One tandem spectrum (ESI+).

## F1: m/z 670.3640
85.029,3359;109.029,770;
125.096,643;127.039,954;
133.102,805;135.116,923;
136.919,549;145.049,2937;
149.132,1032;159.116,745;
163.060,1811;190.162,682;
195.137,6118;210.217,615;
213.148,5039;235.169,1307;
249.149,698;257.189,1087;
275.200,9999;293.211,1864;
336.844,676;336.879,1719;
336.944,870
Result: C30H56NO15+; most likely C30H52O15 as [M+NH4]+. No structure assigned.
Peak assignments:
- 293.211 C18H29O3+
- 275.200 C18H27O2+
- 257.189 C18H25O+
- 249.149 C15H21O3+
- 235.169 C15H23O2+
- 213.148 C12H21O3+
- 195.137 C12H19O2+
- 163.060 C6H11O5+
- 159.116 C12H15+
- 149.132 C11H17+
- 145.049 C6H9O4+
- 135.116 C10H15+
- 133.102 C10H13+
- 127.039 C6H7O3+
- 125.096 C8H13O+
- 109.029 C6H5O2+
- 85.029 C4H5O2+

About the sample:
Source: Cleistocactus winteri
MS platform: Orbitrap Fusion
Setting: botanical garden, adult live plants
Material: stem
Study: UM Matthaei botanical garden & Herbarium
